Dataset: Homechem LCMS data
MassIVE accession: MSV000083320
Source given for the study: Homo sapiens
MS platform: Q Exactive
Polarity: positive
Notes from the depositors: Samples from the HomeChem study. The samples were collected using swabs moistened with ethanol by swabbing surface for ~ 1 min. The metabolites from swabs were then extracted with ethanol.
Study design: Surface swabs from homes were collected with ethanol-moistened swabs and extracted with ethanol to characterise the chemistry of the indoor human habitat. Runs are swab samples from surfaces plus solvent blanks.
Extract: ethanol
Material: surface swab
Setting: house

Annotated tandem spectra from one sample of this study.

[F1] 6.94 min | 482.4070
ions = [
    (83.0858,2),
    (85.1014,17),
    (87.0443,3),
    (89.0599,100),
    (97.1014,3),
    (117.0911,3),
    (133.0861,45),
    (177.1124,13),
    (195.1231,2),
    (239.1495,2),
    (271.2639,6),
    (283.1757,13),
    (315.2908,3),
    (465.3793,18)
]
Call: Likely formula C25H52O7 ([M+NH4]+, ion C25H56NO7+). Confidence 0.99.
Chance of each structure for C25H52O7 [M+NH4]+: CCCCCCCCCCCCCOCCOCCOCCOCCOCCOCCO, p=0.30; CC(C)CCCCCCCCCCOCCOCCOCCOCCOCCOCCO, p=0.09; not listed, p=0.61
Annotated peaks: 465.3793 = C25H53O7+ (NH3 lost); 283.1757 = C12H27O7+; 85.1014 = C6H13+

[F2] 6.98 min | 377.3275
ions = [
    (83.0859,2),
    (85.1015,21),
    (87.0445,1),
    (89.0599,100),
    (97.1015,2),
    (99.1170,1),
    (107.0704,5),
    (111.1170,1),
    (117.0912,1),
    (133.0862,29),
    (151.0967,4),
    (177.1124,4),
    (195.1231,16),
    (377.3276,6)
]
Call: Likely formula C21H44O5 ([M+H]+, ion C21H45O5+). Confidence 0.98.
Chance of each structure for C21H44O5 [M+H]+: 2-[2-[2-(2-tridecoxyethoxy)ethoxy]ethoxy]ethanol, CCCCCCCCCCCCCOCCOCCOCCOCCO, p=0.43; 2-[2-[2-[2-(11-methyldodecoxy)ethoxy]ethoxy]ethoxy]ethanol, CC(C)CCCCCCCCCCOCCOCCOCCOCCO, p=0.05; not listed, p=0.52
Annotated peaks: 377.3276 = C21H45O5+ precursor; 195.1231 = C8H19O5+; 151.0967 = C6H15O4+; 107.0704 = C4H11O3+; 85.1015 = C6H13+

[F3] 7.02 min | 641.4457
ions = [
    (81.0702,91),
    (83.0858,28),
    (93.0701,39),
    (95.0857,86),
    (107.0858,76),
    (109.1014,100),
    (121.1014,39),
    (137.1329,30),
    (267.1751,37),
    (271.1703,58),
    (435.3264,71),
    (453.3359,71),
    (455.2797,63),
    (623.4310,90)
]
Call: The ion is C39H61O7+. Confidence 0.94.
Annotated peaks: 623.4310 = C39H59O6+ (H2O lost); 455.2797 = C28H39O5+; 453.3359 = C30H45O3+; 435.3264 = C30H43O2+; 271.1703 = C18H23O2+; 267.1751 = C19H23O+; 137.1329 = C10H17+; 109.1014 = C8H13+; 107.0858 = C8H11+; 95.0857 = C7H11+; 93.0701 = C7H9+; 83.0858 = C6H11+; 81.0702 = C6H9+

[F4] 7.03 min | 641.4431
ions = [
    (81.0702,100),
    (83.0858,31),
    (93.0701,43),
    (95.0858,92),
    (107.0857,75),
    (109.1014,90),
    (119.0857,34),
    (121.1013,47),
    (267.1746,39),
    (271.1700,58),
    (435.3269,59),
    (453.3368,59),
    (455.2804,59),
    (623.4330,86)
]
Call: The ion is C39H61O7+. Confidence 0.94.
Annotated peaks: 623.4330 = C39H59O6+ (H2O lost); 455.2804 = C28H39O5+; 453.3368 = C30H45O3+; 435.3269 = C30H43O2+; 271.1700 = C18H23O2+; 267.1746 = C19H23O+; 119.0857 = C9H11+; 109.1014 = C8H13+; 107.0857 = C8H11+; 95.0858 = C7H11+; 93.0701 = C7H9+; 83.0858 = C6H11+; 81.0702 = C6H9+

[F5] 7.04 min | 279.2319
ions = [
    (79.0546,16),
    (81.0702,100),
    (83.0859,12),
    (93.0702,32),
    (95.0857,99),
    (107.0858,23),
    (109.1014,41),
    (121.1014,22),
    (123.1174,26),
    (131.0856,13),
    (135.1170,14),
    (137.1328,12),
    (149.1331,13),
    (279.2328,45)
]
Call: The ion is C18H31O2+. Confidence 1.00.
Annotated peaks: 279.2328 = C18H31O2+ precursor; 149.1331 = C11H17+; 137.1328 = C10H17+; 135.1170 = C10H15+; 131.0856 = C10H11+; 123.1174 = C9H15+; 109.1014 = C8H13+; 107.0858 = C8H11+; 95.0857 = C7H11+; 93.0702 = C7H9+; 83.0859 = C6H11+; 81.0702 = C6H9+; 79.0546 = C6H7+

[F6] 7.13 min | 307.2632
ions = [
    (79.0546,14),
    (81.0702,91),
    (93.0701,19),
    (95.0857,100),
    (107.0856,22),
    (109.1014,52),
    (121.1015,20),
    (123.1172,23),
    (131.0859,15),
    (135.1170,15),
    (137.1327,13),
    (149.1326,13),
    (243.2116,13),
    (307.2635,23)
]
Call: The ion is C20H35O2+. Possibly formed in the source. Confidence 1.00.
Annotated peaks: 307.2635 = C20H35O2+ precursor; 243.2116 = C18H27+ (C2H8O2 lost); 149.1326 = C11H17+; 137.1327 = C10H17+; 135.1170 = C10H15+; 131.0859 = C10H11+; 123.1172 = C9H15+; 109.1014 = C8H13+; 107.0856 = C8H11+; 95.0857 = C7H11+; 93.0701 = C7H9+; 81.0702 = C6H9+; 79.0546 = C6H7+

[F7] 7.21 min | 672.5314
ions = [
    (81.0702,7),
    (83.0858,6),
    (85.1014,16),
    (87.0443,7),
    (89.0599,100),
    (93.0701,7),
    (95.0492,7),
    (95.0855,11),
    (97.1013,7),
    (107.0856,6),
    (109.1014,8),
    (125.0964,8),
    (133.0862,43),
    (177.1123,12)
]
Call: Likely formula C34H70O11 ([M+NH4]+, ion C34H74NO11+). Likely class: Organooxygen compounds. Confidence 0.96.
Chance of each structure for C34H70O11 [M+NH4]+: CCCCCCCCCCCCCCOCCOCCOCCOCCOCCOCCOCCOCCOCCOCCO, p=0.50; not listed, p=0.50
Annotated peaks: 177.1123 = C8H17O4+; 109.1014 = C8H13+; 107.0856 = C8H11+; 97.1013 = C7H13+; 95.0855 = C7H11+; 95.0492 = C6H7O+; 93.0701 = C7H9+; 89.0599 = C4H9O2+; 87.0443 = C4H7O2+; 85.1014 = C6H13+; 83.0858 = C6H11+; 81.0702 = C6H9+

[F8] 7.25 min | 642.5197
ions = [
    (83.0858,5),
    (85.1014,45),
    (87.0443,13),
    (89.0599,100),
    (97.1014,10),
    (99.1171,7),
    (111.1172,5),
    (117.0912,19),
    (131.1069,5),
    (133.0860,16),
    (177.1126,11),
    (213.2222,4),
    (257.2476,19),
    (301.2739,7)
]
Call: Level 3: related to the [M+NH4]+ ion of Polidocanol, CCCCCCCCCCCCOCCOCCOCCOCCOCCOCCOCCOCCOCCO, with +C3H6 (+42.0470 Da). That gives C33H68O10 ([M+NH4]+). Probably C3H6 more (longer chain); the site is not known. Treat the relationship as a lead only.
Annotated peaks: 301.2739 = C18H37O3+; 257.2476 = C16H33O2+; 213.2222 = C14H29O+; 177.1126 = C8H17O4+; 131.1069 = C7H15O2+; 117.0912 = C6H13O2+; 111.1172 = C8H15+; 99.1171 = C7H15+; 97.1014 = C7H13+; 89.0599 = C4H9O2+; 87.0443 = C4H7O2+; 85.1014 = C6H13+; 83.0858 = C6H11+

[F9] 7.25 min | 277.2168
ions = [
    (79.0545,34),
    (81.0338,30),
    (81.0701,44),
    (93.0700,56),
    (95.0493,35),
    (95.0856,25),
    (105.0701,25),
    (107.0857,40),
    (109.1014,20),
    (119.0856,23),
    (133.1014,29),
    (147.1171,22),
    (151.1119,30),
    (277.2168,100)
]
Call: The ion is C18H29O2+. Confidence 1.00.
Annotated peaks: 277.2168 = C18H29O2+ precursor; 151.1119 = C10H15O+; 147.1171 = C11H15+; 119.0856 = C9H11+; 109.1014 = C8H13+; 107.0857 = C8H11+; 105.0701 = C8H9+; 95.0856 = C7H11+; 95.0493 = C6H7O+; 93.0700 = C7H9+; 81.0701 = C6H9+; 81.0338 = C5H5O+; 79.0545 = C6H7+

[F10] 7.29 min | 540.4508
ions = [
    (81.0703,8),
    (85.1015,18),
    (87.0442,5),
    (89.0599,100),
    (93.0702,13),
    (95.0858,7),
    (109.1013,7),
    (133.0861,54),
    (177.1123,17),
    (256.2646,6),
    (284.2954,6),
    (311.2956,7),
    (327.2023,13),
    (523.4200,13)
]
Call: Likely formula C28H58O8 ([M+NH4]+, ion C28H62NO8+). Confidence 0.94.
Chance of each structure for C28H58O8 [M+NH4]+: CCCCCCCCCCCCCCOCCOCCOCCOCCOCCOCCOCCO, p=0.52; not listed, p=0.48
Annotated peaks: 523.4200 = C28H59O8+ (NH3 lost); 327.2023 = C14H31O8+; 284.2954 = C18H38NO+; 256.2646 = C16H34NO+; 109.1013 = C8H13+; 95.0858 = C7H11+; 93.0702 = C7H9+; 87.0442 = C4H7O2+; 85.1015 = C6H13+; 81.0703 = C6H9+

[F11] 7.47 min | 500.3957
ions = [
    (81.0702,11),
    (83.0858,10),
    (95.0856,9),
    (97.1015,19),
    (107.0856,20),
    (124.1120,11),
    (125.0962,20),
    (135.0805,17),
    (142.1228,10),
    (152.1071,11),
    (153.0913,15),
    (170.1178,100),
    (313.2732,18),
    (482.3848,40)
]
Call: Likely formula C28H53NO6 ([M+H]+, ion C28H54NO6+). Confidence 0.97.
Annotated peaks: 482.3848 = C28H52NO5+ (H2O lost); 313.2732 = C19H37O3+; 170.1178 = C9H16NO2+; 153.0913 = C9H13O2+; 152.1071 = C9H14NO+; 142.1228 = C8H16NO+; 124.1120 = C8H14N+; 107.0856 = C8H11+; 97.1015 = C7H13+; 95.0856 = C7H11+; 83.0858 = C6H11+; 81.0702 = C6H9+

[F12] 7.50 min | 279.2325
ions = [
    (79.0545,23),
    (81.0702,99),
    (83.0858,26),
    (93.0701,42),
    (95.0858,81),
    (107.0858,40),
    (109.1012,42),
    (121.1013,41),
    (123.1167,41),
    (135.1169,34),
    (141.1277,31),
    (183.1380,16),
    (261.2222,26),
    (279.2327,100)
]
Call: The ion is C18H31O2+. Likely class: Fatty Acyls. Confidence 1.00.
Annotated peaks: 279.2327 = C18H31O2+ precursor; 261.2222 = C18H29O+ (H2O lost); 183.1380 = C11H19O2+ (C7H12 lost); 141.1277 = C9H17O+; 135.1169 = C10H15+; 123.1167 = C9H15+; 109.1012 = C8H13+; 107.0858 = C8H11+; 95.0858 = C7H11+; 93.0701 = C7H9+; 83.0858 = C6H11+; 81.0702 = C6H9+; 79.0545 = C6H7+

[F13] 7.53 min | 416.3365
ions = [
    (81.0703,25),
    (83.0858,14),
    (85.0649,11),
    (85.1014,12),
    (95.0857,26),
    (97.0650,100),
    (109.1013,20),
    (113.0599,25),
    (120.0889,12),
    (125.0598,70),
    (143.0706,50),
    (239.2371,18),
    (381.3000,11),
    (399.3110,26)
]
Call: Likely formula C23H42O5 ([M+NH4]+, ion C23H46NO5+). Likely class: Fatty Acyls. Confidence 0.99.
Annotated peaks: 399.3110 = C23H43O5+ (NH3 lost); 381.3000 = C23H41O4+ (H2O + NH3 lost); 239.2371 = C16H31O+; 143.0706 = C7H11O3+; 125.0598 = C7H9O2+; 113.0599 = C6H9O2+; 109.1013 = C8H13+; 97.0650 = C6H9O+; 95.0857 = C7H11+; 85.1014 = C6H13+; 85.0649 = C5H9O+; 83.0858 = C6H11+; 81.0703 = C6H9+

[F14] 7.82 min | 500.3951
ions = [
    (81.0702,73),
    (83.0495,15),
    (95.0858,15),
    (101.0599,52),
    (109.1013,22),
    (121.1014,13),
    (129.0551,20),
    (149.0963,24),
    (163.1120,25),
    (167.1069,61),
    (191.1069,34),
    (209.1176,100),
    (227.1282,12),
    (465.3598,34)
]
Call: Likely formula C28H50O6 ([M+NH4]+, ion C28H54NO6+). Confidence 0.97.
Annotated peaks: 465.3598 = C28H49O5+ (H2O + NH3 lost); 227.1282 = C12H19O4+; 209.1176 = C12H17O3+; 191.1069 = C12H15O2+; 167.1069 = C10H15O2+; 163.1120 = C11H15O+; 149.0963 = C10H13O+; 129.0551 = C6H9O3+; 109.1013 = C8H13+; 101.0599 = C5H9O2+; 95.0858 = C7H11+; 83.0495 = C5H7O+; 81.0702 = C6H9+

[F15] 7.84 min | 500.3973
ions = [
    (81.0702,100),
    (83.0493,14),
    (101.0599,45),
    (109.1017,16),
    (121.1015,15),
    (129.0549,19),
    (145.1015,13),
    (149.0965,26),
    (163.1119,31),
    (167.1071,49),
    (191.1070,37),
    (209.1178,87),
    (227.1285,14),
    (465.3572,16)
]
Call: Likely formula C28H50O6 ([M+NH4]+, ion C28H54NO6+). Confidence 0.97.
Annotated peaks: 465.3572 = C28H49O5+ (H2O + NH3 lost); 227.1285 = C12H19O4+; 209.1178 = C12H17O3+; 191.1070 = C12H15O2+; 167.1071 = C10H15O2+; 163.1119 = C11H15O+; 149.0965 = C10H13O+; 145.1015 = C11H13+; 129.0549 = C6H9O3+; 109.1017 = C8H13+; 101.0599 = C5H9O2+; 83.0493 = C5H7O+; 81.0702 = C6H9+

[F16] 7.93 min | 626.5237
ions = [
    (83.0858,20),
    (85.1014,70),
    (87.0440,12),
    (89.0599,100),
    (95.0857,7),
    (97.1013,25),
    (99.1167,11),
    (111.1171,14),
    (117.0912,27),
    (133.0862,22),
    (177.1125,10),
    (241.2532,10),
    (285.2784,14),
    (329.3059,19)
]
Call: Likely formula C33H68O9 ([M+NH4]+, ion C33H72NO9+). Confidence 0.98.
Annotated peaks: 329.3059 = C20H41O3+; 285.2784 = C18H37O2+; 241.2532 = C16H33O+; 117.0912 = C6H13O2+; 111.1171 = C8H15+; 99.1167 = C7H15+; 97.1013 = C7H13+; 95.0857 = C7H11+; 87.0440 = C4H7O2+; 85.1014 = C6H13+; 83.0858 = C6H11+

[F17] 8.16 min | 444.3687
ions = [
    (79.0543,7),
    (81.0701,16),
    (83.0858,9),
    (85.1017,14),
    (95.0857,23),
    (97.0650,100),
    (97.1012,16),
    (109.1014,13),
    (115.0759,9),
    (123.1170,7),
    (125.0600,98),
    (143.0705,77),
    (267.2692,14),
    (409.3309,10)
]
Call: Likely formula C25H46O5 ([M+NH4]+, ion C25H50NO5+). Confidence 0.99.
Annotated peaks: 409.3309 = C25H45O4+ (H2O + NH3 lost); 267.2692 = C18H35O+; 143.0705 = C7H11O3+; 125.0600 = C7H9O2+; 123.1170 = C9H15+; 115.0759 = C6H11O2+; 109.1014 = C8H13+; 97.1012 = C7H13+; 97.0650 = C6H9O+; 95.0857 = C7H11+; 85.1017 = C6H13+; 83.0858 = C6H11+; 81.0701 = C6H9+; 79.0543 = C6H7+

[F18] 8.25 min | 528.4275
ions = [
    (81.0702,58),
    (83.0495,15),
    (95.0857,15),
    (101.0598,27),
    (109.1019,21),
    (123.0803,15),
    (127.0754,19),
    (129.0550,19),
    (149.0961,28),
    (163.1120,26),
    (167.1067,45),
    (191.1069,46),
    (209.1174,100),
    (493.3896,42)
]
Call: The ion is C30H58NO6+. Confidence 0.98.
Annotated peaks: 493.3896 = C30H53O5+ (H2O + NH3 lost); 209.1174 = C12H17O3+; 191.1069 = C12H15O2+; 167.1067 = C10H15O2+; 163.1120 = C11H15O+; 149.0961 = C10H13O+; 129.0550 = C6H9O3+; 127.0754 = C7H11O2+; 109.1019 = C8H13+; 101.0598 = C5H9O2+; 95.0857 = C7H11+; 83.0495 = C5H7O+; 81.0702 = C6H9+

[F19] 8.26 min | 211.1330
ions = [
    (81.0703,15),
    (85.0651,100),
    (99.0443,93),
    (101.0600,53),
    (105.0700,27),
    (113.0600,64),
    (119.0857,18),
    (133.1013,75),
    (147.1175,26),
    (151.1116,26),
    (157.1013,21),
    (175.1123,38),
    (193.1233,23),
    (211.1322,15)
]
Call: The ion is C12H19O3+. Confidence 1.00.
Annotated peaks: 211.1322 = C12H19O3+ precursor; 193.1233 = C12H17O2+ (H2O lost); 175.1123 = C12H15O+ (2 H2O lost); 157.1013 = C12H13+ (3 H2O lost); 151.1116 = C10H15O+ (C2H4O2 lost); 147.1175 = C11H15+ (CH2O2 + H2O lost); 119.0857 = C9H11+ (C3H8O3 lost); 113.0600 = C6H9O2+ (C6H10O lost); 105.0700 = C8H9+; 101.0600 = C5H9O2+; 99.0443 = C5H7O2+; 85.0651 = C5H9O+; 81.0703 = C6H9+

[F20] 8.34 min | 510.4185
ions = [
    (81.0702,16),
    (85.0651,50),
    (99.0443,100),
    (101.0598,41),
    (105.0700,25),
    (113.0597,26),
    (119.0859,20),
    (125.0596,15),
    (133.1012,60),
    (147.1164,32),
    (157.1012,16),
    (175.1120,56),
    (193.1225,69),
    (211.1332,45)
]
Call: Likely formula C30H52O5 ([M+NH4]+, ion C30H56NO5+). Confidence 0.92.
Annotated peaks: 211.1332 = C12H19O3+; 193.1225 = C12H17O2+; 175.1120 = C12H15O+; 157.1012 = C12H13+; 147.1164 = C11H15+; 125.0596 = C7H9O2+; 119.0859 = C9H11+; 113.0597 = C6H9O2+; 105.0700 = C8H9+; 101.0598 = C5H9O2+; 99.0443 = C5H7O2+; 85.0651 = C5H9O+; 81.0702 = C6H9+

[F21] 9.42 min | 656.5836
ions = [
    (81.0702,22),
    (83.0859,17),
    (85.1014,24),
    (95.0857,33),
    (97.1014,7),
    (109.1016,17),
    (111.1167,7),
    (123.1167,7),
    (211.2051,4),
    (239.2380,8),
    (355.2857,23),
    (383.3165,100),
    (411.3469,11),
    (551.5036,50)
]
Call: Likely formula C39H74O6 ([M+NH4]+, ion C39H78NO6+). Likely class: Glycerolipids. Confidence 0.96.
Annotated peaks: 551.5036 = C35H67O4+; 411.3469 = C25H47O4+; 383.3165 = C23H43O4+; 355.2857 = C21H39O4+; 239.2380 = C16H31O+; 211.2051 = C14H27O+; 123.1167 = C9H15+; 111.1167 = C8H15+; 109.1016 = C8H13+; 97.1014 = C7H13+; 95.0857 = C7H11+; 85.1014 = C6H13+; 83.0859 = C6H11+; 81.0702 = C6H9+

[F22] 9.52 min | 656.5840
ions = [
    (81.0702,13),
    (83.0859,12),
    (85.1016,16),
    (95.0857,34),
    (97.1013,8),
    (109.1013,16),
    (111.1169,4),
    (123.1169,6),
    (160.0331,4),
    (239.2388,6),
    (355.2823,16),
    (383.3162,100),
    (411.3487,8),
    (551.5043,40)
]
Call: Likely formula C39H74O6 ([M+NH4]+, ion C39H78NO6+). Confidence 0.97.
Annotated peaks: 551.5043 = C35H67O4+; 411.3487 = C25H47O4+; 383.3162 = C23H43O4+; 123.1169 = C9H15+; 111.1169 = C8H15+; 109.1013 = C8H13+; 97.1013 = C7H13+; 95.0857 = C7H11+; 85.1016 = C6H13+; 83.0859 = C6H11+; 81.0702 = C6H9+

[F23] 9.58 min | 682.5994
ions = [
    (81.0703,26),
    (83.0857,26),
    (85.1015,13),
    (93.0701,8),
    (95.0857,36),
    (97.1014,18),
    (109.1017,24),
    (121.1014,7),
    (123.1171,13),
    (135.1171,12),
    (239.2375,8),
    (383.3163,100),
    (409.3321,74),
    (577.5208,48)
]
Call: Likely formula C41H76O6 ([M+NH4]+, ion C41H80NO6+). Likely class: Glycerolipids. Confidence 0.96.
Annotated peaks: 577.5208 = C37H69O4+; 409.3321 = C25H45O4+; 383.3163 = C23H43O4+; 239.2375 = C16H31O+; 135.1171 = C10H15+; 123.1171 = C9H15+; 109.1017 = C8H13+; 97.1014 = C7H13+; 95.0857 = C7H11+; 93.0701 = C7H9+; 85.1015 = C6H13+; 83.0857 = C6H11+; 81.0703 = C6H9+
